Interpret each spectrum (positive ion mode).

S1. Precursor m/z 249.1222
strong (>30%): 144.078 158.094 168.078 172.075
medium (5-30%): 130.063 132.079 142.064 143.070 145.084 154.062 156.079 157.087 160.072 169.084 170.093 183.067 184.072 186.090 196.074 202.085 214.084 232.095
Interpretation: Ion C13H17N2O3+, likely [M+H]+ of C13H16N2O3; structure open. Estimated probability 0.82. Eluted at 1.2 min.
Structure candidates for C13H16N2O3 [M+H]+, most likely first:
  2-amino-3-[2-(2-hydroxyethyl)-1H-indol-3-yl]propanoic acid, NC(Cc1c(CCO)[nH]c2ccccc12)C(=O)O, p=0.26
  NC(CC12COCC1Nc1ccccc12)C(=O)O, p=0.06
  NC(CC12CCOC1Nc1ccccc12)C(=O)O, p=0.04
  NC(CC12OCCC1Nc1ccccc12)C(=O)O, p=0.04
  not listed, p=0.60
Assigned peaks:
  m/z 232.095 C13H14NO3+ (NH3 lost)
  m/z 214.084 C13H12NO2+ (H2O + NH3 lost)
  m/z 202.085 C12H12NO2+ (CH5NO lost)
  m/z 196.074 C13H10NO+ (2 H2O + NH3 lost)
  m/z 186.090 C12H12NO+ (CH5NO2 lost)
  m/z 183.067 C12H9NO+•
  m/z 172.075 C11H10NO+ (C2H7NO2 lost)
  m/z 168.078 C12H10N+ (CH7NO3 lost)
  m/z 158.094 C11H12N+ (C2H5NO3 lost)
  m/z 156.079 C11H10N+ (C2H7NO3 lost)
  m/z 154.062 C8H10O3+•
  m/z 144.078 C10H10N+
  m/z 143.070 C7H11O3+
  m/z 142.064 C10H8N+
  m/z 132.079 C9H10N+
  m/z 130.063 C9H8N+

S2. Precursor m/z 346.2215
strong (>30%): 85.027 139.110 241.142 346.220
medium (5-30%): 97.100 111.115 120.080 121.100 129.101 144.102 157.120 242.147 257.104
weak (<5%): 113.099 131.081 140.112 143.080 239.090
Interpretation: acylcarnitine; CAR 10:1;O2; C17H31NO6; [M+H]+. Eluted at 3.4 min.
Assigned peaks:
  m/z 346.220 precursor
  m/z 241.142 C13H21O4+
  m/z 157.120 C9H17O2+
  m/z 139.110 C9H15O+
  m/z 121.100 C9H13+
  m/z 120.080 C8H10N+
  m/z 111.115 C8H15+
  m/z 97.100 C7H13+
  m/z 85.027 C4H5O2+

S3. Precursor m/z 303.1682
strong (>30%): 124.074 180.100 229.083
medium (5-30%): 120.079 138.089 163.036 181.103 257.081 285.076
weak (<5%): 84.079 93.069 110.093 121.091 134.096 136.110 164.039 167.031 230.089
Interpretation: Composition C17H23N2O3+; not identified further. Estimated probability 0.95. Eluted at 3.5 min.
Assigned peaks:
  m/z 229.083 C14H13O3+ (C3H10N2 lost)
  m/z 180.100 C10H14NO2+
  m/z 163.036 C9H7O3+
  m/z 134.096 C9H12N+
  m/z 124.074 C7H10NO+
  m/z 120.079 C8H10N+

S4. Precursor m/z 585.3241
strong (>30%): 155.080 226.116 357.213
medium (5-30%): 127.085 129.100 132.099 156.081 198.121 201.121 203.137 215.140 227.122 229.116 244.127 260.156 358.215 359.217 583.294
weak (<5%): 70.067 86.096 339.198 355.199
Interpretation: Ion C26H45N6O9+, likely [M+H]+ of C26H44N6O9; structure open. Likely class: Polypeptides. Estimated probability 0.98. Eluted at 3.4 min.
Assigned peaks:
  m/z 357.213 C21H29N2O3+
  m/z 244.127 C10H18N3O4+
  m/z 226.116 C10H16N3O3+
  m/z 215.140 C15H19O+
  m/z 203.137 C9H19N2O3+
  m/z 201.121 C9H17N2O3+
  m/z 198.121 C9H16N3O2+
  m/z 155.080 C7H11N2O2+
  m/z 127.085 C6H11N2O+
  m/z 86.096 C5H12N+

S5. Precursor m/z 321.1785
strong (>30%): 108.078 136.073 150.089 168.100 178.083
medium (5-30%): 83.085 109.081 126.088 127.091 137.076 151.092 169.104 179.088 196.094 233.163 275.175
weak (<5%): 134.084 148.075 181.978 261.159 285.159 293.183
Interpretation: Ion C17H25N2O4+, likely [M+H]+ of C17H24N2O4; structure open. Estimated probability 0.90. Eluted at 3.9 min.
Assigned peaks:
  m/z 233.163 C14H21N2O+ (C3H4O3 lost)
  m/z 196.094 C10H14NO3+
  m/z 178.083 C10H12NO2+
  m/z 168.100 C9H14NO2+
  m/z 150.089 C9H12NO+
  m/z 136.073 C8H10NO+
  m/z 83.085 C6H11+

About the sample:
Species: Mus musculus
MS platform: impact
Sample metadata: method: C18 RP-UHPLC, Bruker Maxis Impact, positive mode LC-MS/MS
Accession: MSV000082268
